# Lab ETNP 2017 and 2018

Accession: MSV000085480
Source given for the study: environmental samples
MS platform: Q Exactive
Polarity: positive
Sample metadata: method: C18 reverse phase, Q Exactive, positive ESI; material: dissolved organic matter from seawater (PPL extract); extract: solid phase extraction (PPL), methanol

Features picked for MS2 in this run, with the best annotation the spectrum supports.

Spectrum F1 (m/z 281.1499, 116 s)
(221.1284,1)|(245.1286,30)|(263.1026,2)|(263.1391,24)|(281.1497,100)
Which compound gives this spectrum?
The ion is C14H21N2O4+.
Annotated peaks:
  281.1497 C14H21N2O4+ (precursor)
  263.1391 C14H19N2O3+ (H2O lost)
  245.1286 C14H17N2O2+ (2 H2O lost)
Candidates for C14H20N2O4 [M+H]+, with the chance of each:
  NCCCC(NC(Cc1ccccc1)C(=O)O)C(=O)O (0.16)
  2,5-bis(propylamino)terephthalic acid, CCCNc1cc(C(=O)O)c(NCCC)cc1C(=O)O (0.09)
  not listed (0.75)

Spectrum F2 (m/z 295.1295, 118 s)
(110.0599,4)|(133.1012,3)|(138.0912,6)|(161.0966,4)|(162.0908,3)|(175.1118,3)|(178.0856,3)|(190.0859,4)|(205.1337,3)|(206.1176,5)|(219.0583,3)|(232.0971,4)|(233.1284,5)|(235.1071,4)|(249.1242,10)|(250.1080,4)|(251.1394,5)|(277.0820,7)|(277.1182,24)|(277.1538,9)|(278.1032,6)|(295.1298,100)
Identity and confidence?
The ion is C14H19N2O5+.
Annotated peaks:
  295.1298 C14H19N2O5+ (precursor)
  278.1032 C14H16NO5+ (NH3 lost)
  277.1182 C14H17N2O4+ (H2O lost)
  251.1394 C13H19N2O3+ (CO2 lost)
  250.1080 C13H16NO4+ (CH3NO lost)
  249.1242 C13H17N2O3+ (CH2O2 lost)
  235.1071 C12H15N2O3+ (C2H4O2 lost)
  233.1284 C13H17N2O2+ (CH2O3 lost)
  232.0971 C13H14NO3+ (CH5NO2 lost)
  206.1176 C12H16NO2+ (C2H3NO3 lost)
  205.1337 C12H17N2O+ (C2H2O4 lost)
  190.0859 C11H12NO2+ (C3H7NO3 lost)
  178.0856 C10H12NO2+ (C4H7NO3 lost)
  175.1118 C12H15O+ (C2H4N2O4 lost)
  162.0908 C10H12NO+ (C4H7NO4 lost)
  161.0966 C11H13O+ (C3H6N2O4 lost)
  138.0912 C8H12NO+ (C6H7NO4 lost)
  133.1012 C10H13+ (C4H6N2O5 lost)
  110.0599 C6H8NO+ (C8H11NO4 lost)

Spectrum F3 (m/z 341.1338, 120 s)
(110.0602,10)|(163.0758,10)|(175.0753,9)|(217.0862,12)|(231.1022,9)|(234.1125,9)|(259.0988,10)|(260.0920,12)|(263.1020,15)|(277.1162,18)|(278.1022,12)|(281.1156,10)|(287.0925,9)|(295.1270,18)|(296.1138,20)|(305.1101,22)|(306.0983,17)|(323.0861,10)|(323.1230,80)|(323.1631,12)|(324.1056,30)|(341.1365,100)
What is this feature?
The ion is C15H21N2O7+.
Annotated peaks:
  341.1365 C15H21N2O7+ (precursor)
  323.1230 C15H19N2O6+ (H2O lost)
  306.0983 C15H16NO6+ (H2O + NH3 lost)
  296.1138 C14H18NO6+ (CH3NO lost)
  278.1022 C14H16NO5+ (CH5NO2 lost)
  263.1020 C13H15N2O4+ (C2H6O3 lost)
  260.0920 C14H14NO4+ (CH7NO3 lost)
  234.1125 C13H16NO3+ (C2H5NO4 lost)
  231.1022 C14H15O3+ (CH6N2O4 lost)
  217.0862 C13H13O3+ (C2H8N2O4 lost)
  175.0753 C11H11O2+ (C4H10N2O5 lost)
  163.0758 C10H11O2+ (C5H10N2O5 lost)
  110.0602 C6H8NO+

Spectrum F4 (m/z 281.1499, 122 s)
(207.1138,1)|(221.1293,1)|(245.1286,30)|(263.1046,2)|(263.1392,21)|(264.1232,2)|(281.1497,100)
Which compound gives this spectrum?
The ion is C14H21N2O4+.
Annotated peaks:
  281.1497 C14H21N2O4+ (precursor)
  264.1232 C14H18NO4+ (NH3 lost)
  263.1392 C14H19N2O3+ (H2O lost)
  245.1286 C14H17N2O2+ (2 H2O lost)
  221.1293 C12H17N2O2+ (C2H4O2 lost)
Candidates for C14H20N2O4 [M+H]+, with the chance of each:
  NCCCC(NC(Cc1ccccc1)C(=O)O)C(=O)O (0.16)
  2,5-bis(propylamino)terephthalic acid, CCCNc1cc(C(=O)O)c(NCCC)cc1C(=O)O (0.09)
  not listed (0.75)

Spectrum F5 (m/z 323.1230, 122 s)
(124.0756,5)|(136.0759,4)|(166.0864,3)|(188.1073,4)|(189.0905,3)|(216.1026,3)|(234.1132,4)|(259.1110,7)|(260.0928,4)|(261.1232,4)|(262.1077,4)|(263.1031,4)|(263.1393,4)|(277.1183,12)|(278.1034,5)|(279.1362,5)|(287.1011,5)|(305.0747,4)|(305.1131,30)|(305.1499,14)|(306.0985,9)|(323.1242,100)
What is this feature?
The ion is C15H19N2O6+.
Annotated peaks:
  323.1242 C15H19N2O6+ (precursor)
  305.1131 C15H17N2O5+ (H2O lost)
  277.1183 C14H17N2O4+ (CH2O2 lost)
  263.1031 C13H15N2O4+ (C2H4O2 lost)
  262.1077 C14H16NO4+ (CH3NO2 lost)
  261.1232 C14H17N2O3+ (CH2O3 lost)
  234.1132 C13H16NO3+ (C2H3NO3 lost)
  216.1026 C13H14NO2+ (C2H5NO4 lost)
  189.0905 C12H13O2+ (C3H6N2O4 lost)
  188.1073 C12H14NO+ (C3H5NO5 lost)
  166.0864 C9H12NO2+ (C6H7NO4 lost)
  136.0759 C8H10NO+ (C7H9NO5 lost)
  124.0756 C7H10NO+ (C8H9NO5 lost)

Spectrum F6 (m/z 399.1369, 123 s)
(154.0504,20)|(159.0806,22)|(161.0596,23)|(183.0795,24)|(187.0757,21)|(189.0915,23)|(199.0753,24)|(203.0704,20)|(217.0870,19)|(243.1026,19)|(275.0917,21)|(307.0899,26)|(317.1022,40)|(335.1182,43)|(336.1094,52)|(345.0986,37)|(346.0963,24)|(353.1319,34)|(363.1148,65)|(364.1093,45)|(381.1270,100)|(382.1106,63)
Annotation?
Level 4: C21H22N2O4S | [M+H]+.
Annotated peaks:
  382.1106 C21H20NO4S+ (NH3 lost)
  381.1270 C21H21N2O3S+ (H2O lost)
  363.1148 C21H19N2O2S+ (2 H2O lost)
  353.1319 C20H21N2O2S+ (CH2O2 lost)
  336.1094 C19H16N2O4+•
  335.1182 C17H21NO4S+•
  307.0899 C18H15N2OS+ (C3H8O3 lost)
  203.0704 C12H11O3+ (C9H12N2OS lost)
  189.0915 C12H13O2+
  187.0757 C12H11O2+
  161.0596 C10H9O2+
  159.0806 C11H11O+
  154.0504 C7H8NO3+

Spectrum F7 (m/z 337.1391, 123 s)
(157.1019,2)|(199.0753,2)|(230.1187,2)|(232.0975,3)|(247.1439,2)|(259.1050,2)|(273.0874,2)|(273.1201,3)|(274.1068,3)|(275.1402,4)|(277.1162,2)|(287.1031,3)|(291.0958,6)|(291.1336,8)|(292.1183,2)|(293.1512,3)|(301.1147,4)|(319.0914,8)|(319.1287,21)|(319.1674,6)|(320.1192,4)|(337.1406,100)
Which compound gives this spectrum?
The ion is C16H21N2O6+.
Annotated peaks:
  337.1406 C16H21N2O6+ (precursor)
  319.1287 C16H19N2O5+ (H2O lost)
  292.1183 C15H18NO5+ (CH3NO lost)
  291.1336 C15H19N2O4+ (CH2O2 lost)
  287.1031 C15H15N2O4+ (CH6O2 lost)
  274.1068 C15H16NO4+ (CH5NO2 lost)
  273.1201 C12H19NO6+•
  273.0874 C14H13N2O4+ (C2H8O2 lost)
  259.1050 C11H17NO6+•
  247.1439 C14H19N2O2+ (C2H2O4 lost)
  232.0975 C13H14NO3+ (C3H7NO3 lost)
  199.0753 C13H11O2+ (C3H10N2O4 lost)
  157.1019 C12H13+ (C4H8N2O6 lost)

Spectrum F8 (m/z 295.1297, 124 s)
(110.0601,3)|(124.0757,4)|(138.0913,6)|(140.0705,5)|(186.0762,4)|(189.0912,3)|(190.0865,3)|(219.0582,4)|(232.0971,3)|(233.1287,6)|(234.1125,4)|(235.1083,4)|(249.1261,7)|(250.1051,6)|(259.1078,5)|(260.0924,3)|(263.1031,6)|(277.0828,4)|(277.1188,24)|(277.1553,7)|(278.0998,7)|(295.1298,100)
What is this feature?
The ion is C14H19N2O5+.
Annotated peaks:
  295.1298 C14H19N2O5+ (precursor)
  277.1188 C14H17N2O4+ (H2O lost)
  263.1031 C13H15N2O4+ (CH4O lost)
  260.0924 C14H14NO4+ (H2O + NH3 lost)
  259.1078 C14H15N2O3+ (2 H2O lost)
  235.1083 C12H15N2O3+ (C2H4O2 lost)
  234.1125 C13H16NO3+ (CH3NO2 lost)
  233.1287 C13H17N2O2+ (CH2O3 lost)
  232.0971 C13H14NO3+ (CH5NO2 lost)
  190.0865 C11H12NO2+ (C3H7NO3 lost)
  189.0912 C12H13O2+ (C2H6N2O3 lost)
  186.0762 C8H12NO4+ (C6H7NO lost)
  140.0705 C7H10NO2+ (C7H9NO3 lost)
  138.0913 C8H12NO+ (C6H7NO4 lost)
  124.0757 C7H10NO+ (C7H9NO4 lost)
  110.0601 C6H8NO+ (C8H11NO4 lost)

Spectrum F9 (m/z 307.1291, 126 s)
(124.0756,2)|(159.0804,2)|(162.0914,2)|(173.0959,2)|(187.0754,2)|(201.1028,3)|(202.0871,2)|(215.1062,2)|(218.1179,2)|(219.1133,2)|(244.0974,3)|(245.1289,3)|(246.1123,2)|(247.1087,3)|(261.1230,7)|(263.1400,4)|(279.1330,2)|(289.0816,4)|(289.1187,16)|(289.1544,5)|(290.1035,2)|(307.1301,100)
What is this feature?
The ion is C15H19N2O5+.
Annotated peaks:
  307.1301 C15H19N2O5+ (precursor)
  289.1187 C15H17N2O4+ (H2O lost)
  279.1330 C14H19N2O4+ (CO lost)
  261.1230 C14H17N2O3+ (CH2O2 lost)
  246.1123 C14H16NO3+ (CH3NO2 lost)
  245.1289 C14H17N2O2+ (CH2O3 lost)
  244.0974 C14H14NO3+ (CH5NO2 lost)
  219.1133 C12H15N2O2+ (C3H4O3 lost)
  218.1179 C13H16NO2+ (C2H3NO3 lost)
  215.1062 C14H15O2+ (CH4N2O3 lost)
  202.0871 C12H12NO2+ (C3H7NO3 lost)
  201.1028 C12H13N2O+ (C3H6O4 lost)
  187.0754 C12H11O2+ (C3H8N2O3 lost)
  173.0959 C12H13O+ (C3H6N2O4 lost)
  162.0914 C10H12NO+ (C5H7NO4 lost)
  159.0804 C11H11O+ (C4H8N2O4 lost)
  124.0756 C7H10NO+ (C8H9NO4 lost)

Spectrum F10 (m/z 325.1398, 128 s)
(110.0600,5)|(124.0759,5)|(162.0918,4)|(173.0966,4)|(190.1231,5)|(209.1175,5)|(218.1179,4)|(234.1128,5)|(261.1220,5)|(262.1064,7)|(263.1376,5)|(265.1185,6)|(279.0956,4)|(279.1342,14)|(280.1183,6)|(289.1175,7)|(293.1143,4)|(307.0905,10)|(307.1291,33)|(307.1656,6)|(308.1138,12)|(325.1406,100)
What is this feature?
The ion is C15H21N2O6+.
Annotated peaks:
  325.1406 C15H21N2O6+ (precursor)
  308.1138 C15H18NO6+ (NH3 lost)
  307.1291 C15H19N2O5+ (H2O lost)
  289.1175 C15H17N2O4+ (2 H2O lost)
  280.1183 C14H18NO5+ (CH3NO lost)
  279.1342 C14H19N2O4+ (CH2O2 lost)
  265.1185 C13H17N2O4+ (C2H4O2 lost)
  262.1064 C14H16NO4+ (CH5NO2 lost)
  234.1128 C13H16NO3+ (C2H5NO3 lost)
  218.1179 C13H16NO2+ (C2H5NO4 lost)
  209.1175 C12H17O3+ (C3H4N2O3 lost)
  190.1231 C12H16NO+ (C3H5NO5 lost)
  173.0966 C12H13O+ (C3H8N2O5 lost)
  162.0918 C10H12NO+ (C5H9NO5 lost)
  124.0759 C7H10NO+
  110.0600 C6H8NO+

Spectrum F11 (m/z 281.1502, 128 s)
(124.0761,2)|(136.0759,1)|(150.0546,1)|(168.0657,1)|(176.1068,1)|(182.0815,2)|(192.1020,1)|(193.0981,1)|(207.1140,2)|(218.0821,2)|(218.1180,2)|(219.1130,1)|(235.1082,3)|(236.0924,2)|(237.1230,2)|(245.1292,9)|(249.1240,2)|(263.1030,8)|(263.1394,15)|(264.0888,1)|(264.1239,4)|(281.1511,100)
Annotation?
The ion is C14H21N2O4+.
Annotated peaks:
  281.1511 C14H21N2O4+ (precursor)
  264.1239 C14H18NO4+ (NH3 lost)
  263.1394 C14H19N2O3+ (H2O lost)
  249.1240 C13H17N2O3+ (CH4O lost)
  245.1292 C14H17N2O2+ (2 H2O lost)
  237.1230 C12H17N2O3+ (C2H4O lost)
  236.0924 C12H14NO4+ (C2H7N lost)
  235.1082 C12H15N2O3+ (C2H6O lost)
  219.1130 C12H15N2O2+ (C2H6O2 lost)
  218.1180 C13H16NO2+ (CH5NO2 lost)
  192.1020 C11H14NO2+ (C3H7NO2 lost)
  182.0815 C9H12NO3+ (C5H9NO lost)
  176.1068 C11H14NO+ (C3H7NO3 lost)
  168.0657 C8H10NO3+ (C6H11NO lost)
  150.0546 C8H8NO2+ (C6H13NO2 lost)
  136.0759 C8H10NO+ (C6H11NO3 lost)
  124.0761 C7H10NO+ (C7H11NO3 lost)

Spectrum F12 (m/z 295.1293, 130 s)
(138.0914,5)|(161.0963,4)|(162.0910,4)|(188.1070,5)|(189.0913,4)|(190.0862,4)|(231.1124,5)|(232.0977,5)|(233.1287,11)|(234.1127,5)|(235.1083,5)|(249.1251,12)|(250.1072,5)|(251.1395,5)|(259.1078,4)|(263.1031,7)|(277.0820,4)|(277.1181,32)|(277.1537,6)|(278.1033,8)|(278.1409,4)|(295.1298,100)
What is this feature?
The ion is C14H19N2O5+.
Annotated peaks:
  295.1298 C14H19N2O5+ (precursor)
  277.1181 C14H17N2O4+ (H2O lost)
  263.1031 C13H15N2O4+ (CH4O lost)
  259.1078 C14H15N2O3+ (2 H2O lost)
  251.1395 C13H19N2O3+ (CO2 lost)
  250.1072 C13H16NO4+ (CH3NO lost)
  235.1083 C12H15N2O3+ (C2H4O2 lost)
  234.1127 C13H16NO3+ (CH3NO2 lost)
  233.1287 C13H17N2O2+ (CH2O3 lost)
  232.0977 C13H14NO3+ (CH5NO2 lost)
  231.1124 C13H15N2O2+ (CH2O2 + H2O lost)
  190.0862 C11H12NO2+ (C3H7NO3 lost)
  189.0913 C12H13O2+ (C2H6N2O3 lost)
  188.1070 C12H14NO+ (C2H5NO4 lost)
  162.0910 C10H12NO+ (C4H7NO4 lost)
  161.0963 C11H13O+ (C3H6N2O4 lost)
  138.0914 C8H12NO+ (C6H7NO4 lost)

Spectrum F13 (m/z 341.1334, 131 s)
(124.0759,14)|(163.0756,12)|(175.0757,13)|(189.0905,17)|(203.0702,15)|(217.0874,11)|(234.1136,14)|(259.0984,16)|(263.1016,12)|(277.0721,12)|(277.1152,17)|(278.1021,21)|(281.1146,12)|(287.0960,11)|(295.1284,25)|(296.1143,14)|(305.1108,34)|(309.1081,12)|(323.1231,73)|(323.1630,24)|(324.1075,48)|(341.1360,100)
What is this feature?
The ion is C15H21N2O7+.
Annotated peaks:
  341.1360 C15H21N2O7+ (precursor)
  324.1075 C15H18NO7+ (NH3 lost)
  323.1231 C15H19N2O6+ (H2O lost)
  309.1081 C14H17N2O6+ (CH4O lost)
  295.1284 C14H19N2O5+ (CH2O2 lost)
  278.1021 C14H16NO5+ (CH5NO2 lost)
  203.0702 C12H11O3+ (C3H10N2O4 lost)
  189.0905 C12H13O2+ (C3H8N2O5 lost)
  175.0757 C11H11O2+ (C4H10N2O5 lost)
  163.0756 C10H11O2+ (C5H10N2O5 lost)
  124.0759 C7H10NO+

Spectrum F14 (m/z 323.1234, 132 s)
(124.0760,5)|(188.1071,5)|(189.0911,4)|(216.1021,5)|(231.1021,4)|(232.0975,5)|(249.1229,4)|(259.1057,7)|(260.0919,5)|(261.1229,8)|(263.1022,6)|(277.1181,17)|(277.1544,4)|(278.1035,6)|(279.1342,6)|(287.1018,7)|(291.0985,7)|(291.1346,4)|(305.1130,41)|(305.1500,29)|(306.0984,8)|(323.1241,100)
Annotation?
The ion is C15H19N2O6+.
Annotated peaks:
  323.1241 C15H19N2O6+ (precursor)
  305.1130 C15H17N2O5+ (H2O lost)
  291.0985 C14H15N2O5+ (CH4O lost)
  287.1018 C15H15N2O4+ (2 H2O lost)
  279.1342 C14H19N2O4+ (CO2 lost)
  277.1181 C14H17N2O4+ (CH2O2 lost)
  263.1022 C13H15N2O4+ (C2H4O2 lost)
  261.1229 C14H17N2O3+ (CH2O3 lost)
  260.0919 C14H14NO4+ (CH5NO2 lost)
  259.1057 C11H17NO6+•
  249.1229 C13H17N2O3+ (C2H2O3 lost)
  232.0975 C13H14NO3+ (C2H5NO3 lost)
  231.1021 C14H15O3+ (CH4N2O3 lost)
  216.1021 C13H14NO2+ (C2H5NO4 lost)
  189.0911 C12H13O2+ (C3H6N2O4 lost)
  188.1071 C12H14NO+ (C3H5NO5 lost)
  124.0760 C7H10NO+ (C8H9NO5 lost)

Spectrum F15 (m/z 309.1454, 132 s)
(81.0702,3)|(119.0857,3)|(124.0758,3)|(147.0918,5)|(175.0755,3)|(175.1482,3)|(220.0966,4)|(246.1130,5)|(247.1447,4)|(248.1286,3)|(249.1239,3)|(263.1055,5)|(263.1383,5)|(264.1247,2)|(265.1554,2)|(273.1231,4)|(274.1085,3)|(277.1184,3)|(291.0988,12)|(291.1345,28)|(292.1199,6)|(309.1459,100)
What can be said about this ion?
The ion is C15H21N2O5+.
Annotated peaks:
  309.1459 C15H21N2O5+ (precursor)
  291.1345 C15H19N2O4+ (H2O lost)
  277.1184 C14H17N2O4+ (CH4O lost)
  273.1231 C15H17N2O3+ (2 H2O lost)
  265.1554 C14H21N2O3+ (CO2 lost)
  263.1383 C14H19N2O3+ (CH2O2 lost)
  249.1239 C13H17N2O3+ (C2H4O2 lost)
  248.1286 C14H18NO3+ (CH3NO2 lost)
  247.1447 C14H19N2O2+ (CH2O3 lost)
  246.1130 C14H16NO3+ (CH5NO2 lost)
  220.0966 C12H14NO3+ (C3H7NO2 lost)
  175.1482 C13H19+ (C2H2N2O5 lost)
  175.0755 C11H11O2+ (C4H10N2O3 lost)
  147.0918 C9H11N2+ (C6H10O5 lost)
  124.0758 C7H10NO+ (C8H11NO4 lost)
  119.0857 C9H11+ (C6H10N2O5 lost)
  81.0702 C6H9+

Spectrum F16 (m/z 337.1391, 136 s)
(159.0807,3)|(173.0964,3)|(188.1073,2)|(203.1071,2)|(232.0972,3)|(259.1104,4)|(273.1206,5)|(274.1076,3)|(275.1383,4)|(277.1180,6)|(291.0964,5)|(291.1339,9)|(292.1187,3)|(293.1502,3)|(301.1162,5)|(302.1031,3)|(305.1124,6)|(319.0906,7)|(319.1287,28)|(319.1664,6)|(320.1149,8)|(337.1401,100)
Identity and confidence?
The ion is C16H21N2O6+.
Annotated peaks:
  337.1401 C16H21N2O6+ (precursor)
  319.1287 C16H19N2O5+ (H2O lost)
  305.1124 C15H17N2O5+ (CH4O lost)
  302.1031 C16H16NO5+ (H2O + NH3 lost)
  293.1502 C15H21N2O4+ (CO2 lost)
  292.1187 C15H18NO5+ (CH3NO lost)
  291.1339 C15H19N2O4+ (CH2O2 lost)
  291.0964 C14H15N2O5+ (C2H6O lost)
  277.1180 C14H17N2O4+ (C2H4O2 lost)
  275.1383 C15H19N2O3+ (CH2O3 lost)
  274.1076 C15H16NO4+ (CH5NO2 lost)
  273.1206 C12H19NO6+•
  232.0972 C13H14NO3+ (C3H7NO3 lost)
  203.1071 C13H15O2+ (C3H6N2O4 lost)
  188.1073 C12H14NO+ (C4H7NO5 lost)
  173.0964 C12H13O+ (C4H8N2O5 lost)
  159.0807 C11H11O+ (C5H10N2O5 lost)

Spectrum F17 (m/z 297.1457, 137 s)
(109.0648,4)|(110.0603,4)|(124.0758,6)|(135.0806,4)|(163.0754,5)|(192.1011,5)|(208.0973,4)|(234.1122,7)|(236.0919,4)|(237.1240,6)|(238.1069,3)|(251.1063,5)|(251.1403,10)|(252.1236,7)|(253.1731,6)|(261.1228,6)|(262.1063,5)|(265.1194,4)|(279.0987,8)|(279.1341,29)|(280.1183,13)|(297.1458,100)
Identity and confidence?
The ion is C14H21N2O5+.
Annotated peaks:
  297.1458 C14H21N2O5+ (precursor)
  280.1183 C14H18NO5+ (NH3 lost)
  279.1341 C14H19N2O4+ (H2O lost)
  261.1228 C14H17N2O3+ (2 H2O lost)
  252.1236 C13H18NO4+ (CH3NO lost)
  238.1069 C12H16NO4+ (C2H5NO lost)
  237.1240 C12H17N2O3+ (C2H4O2 lost)
  236.0919 C12H14NO4+ (C2H7NO lost)
  234.1122 C13H16NO3+ (CH5NO2 lost)
  208.0973 C11H14NO3+ (C3H7NO2 lost)
  192.1011 C11H14NO2+ (C3H7NO3 lost)
  163.0754 C10H11O2+ (C4H10N2O3 lost)
  135.0806 C9H11O+ (C5H10N2O4 lost)
  124.0758 C7H10NO+ (C7H11NO4 lost)
  110.0603 C6H8NO+ (C8H13NO4 lost)
  109.0648 C7H9O+ (C7H12N2O4 lost)

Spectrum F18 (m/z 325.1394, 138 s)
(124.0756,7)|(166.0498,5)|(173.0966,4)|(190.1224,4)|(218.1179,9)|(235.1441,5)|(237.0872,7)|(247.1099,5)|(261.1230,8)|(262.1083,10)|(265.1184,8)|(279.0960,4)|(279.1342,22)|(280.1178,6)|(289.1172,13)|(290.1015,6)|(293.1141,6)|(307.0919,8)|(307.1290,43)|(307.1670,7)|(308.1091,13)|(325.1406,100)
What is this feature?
The ion is C15H21N2O6+.
Annotated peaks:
  325.1406 C15H21N2O6+ (precursor)
  307.1290 C15H19N2O5+ (H2O lost)
  293.1141 C14H17N2O5+ (CH4O lost)
  290.1015 C15H16NO5+ (H2O + NH3 lost)
  289.1172 C15H17N2O4+ (2 H2O lost)
  280.1178 C14H18NO5+ (CH3NO lost)
  279.1342 C14H19N2O4+ (CH2O2 lost)
  265.1184 C13H17N2O4+ (C2H4O2 lost)
  261.1230 C14H17N2O3+ (CH2O2 + H2O lost)
  237.0872 C11H13N2O4+ (C4H8O2 lost)
  235.1441 C13H19N2O2+ (C2H2O4 lost)
  218.1179 C13H16NO2+ (C2H5NO4 lost)
  190.1224 C12H16NO+ (C3H5NO5 lost)
  173.0966 C12H13O+ (C3H8N2O5 lost)
  166.0498 C8H8NO3+ (C7H13NO3 lost)
  124.0756 C7H10NO+

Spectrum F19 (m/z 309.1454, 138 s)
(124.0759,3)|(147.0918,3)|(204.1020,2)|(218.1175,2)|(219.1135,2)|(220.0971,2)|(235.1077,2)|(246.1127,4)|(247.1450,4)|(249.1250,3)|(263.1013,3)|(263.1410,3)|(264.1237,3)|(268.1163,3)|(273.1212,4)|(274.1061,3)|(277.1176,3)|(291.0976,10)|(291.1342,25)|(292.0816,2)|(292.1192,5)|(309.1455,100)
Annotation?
The ion is C15H21N2O5+.
Annotated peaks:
  309.1455 C15H21N2O5+ (precursor)
  291.1342 C15H19N2O4+ (H2O lost)
  277.1176 C14H17N2O4+ (CH4O lost)
  264.1237 C14H18NO4+ (CH3NO lost)
  247.1450 C14H19N2O2+ (CH2O3 lost)
  246.1127 C14H16NO3+ (CH5NO2 lost)
  235.1077 C12H15N2O3+ (C3H6O2 lost)
  220.0971 C12H14NO3+ (C3H7NO2 lost)
  219.1135 C12H15N2O2+ (C3H6O3 lost)
  218.1175 C13H16NO2+ (C2H5NO3 lost)
  204.1020 C12H14NO2+ (C3H7NO3 lost)
  147.0918 C9H11N2+ (C6H10O5 lost)
  124.0759 C7H10NO+ (C8H11NO4 lost)

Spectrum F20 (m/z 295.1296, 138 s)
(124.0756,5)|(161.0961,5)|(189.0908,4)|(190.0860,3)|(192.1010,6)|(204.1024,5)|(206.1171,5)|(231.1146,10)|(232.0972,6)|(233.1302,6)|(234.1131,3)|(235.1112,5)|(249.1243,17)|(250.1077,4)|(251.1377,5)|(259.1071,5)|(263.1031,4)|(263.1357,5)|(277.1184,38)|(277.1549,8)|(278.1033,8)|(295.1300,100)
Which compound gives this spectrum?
The ion is C14H19N2O5+.
Annotated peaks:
  295.1300 C14H19N2O5+ (precursor)
  277.1184 C14H17N2O4+ (H2O lost)
  263.1031 C13H15N2O4+ (CH4O lost)
  259.1071 C14H15N2O3+ (2 H2O lost)
  250.1077 C13H16NO4+ (CH3NO lost)
  234.1131 C13H16NO3+ (CH3NO2 lost)
  232.0972 C13H14NO3+ (CH5NO2 lost)
  206.1171 C12H16NO2+ (C2H3NO3 lost)
  204.1024 C12H14NO2+ (C2H5NO3 lost)
  192.1010 C11H14NO2+ (C3H5NO3 lost)
  190.0860 C11H12NO2+ (C3H7NO3 lost)
  189.0908 C12H13O2+ (C2H6N2O3 lost)
  161.0961 C11H13O+ (C3H6N2O4 lost)
  124.0756 C7H10NO+ (C7H9NO4 lost)
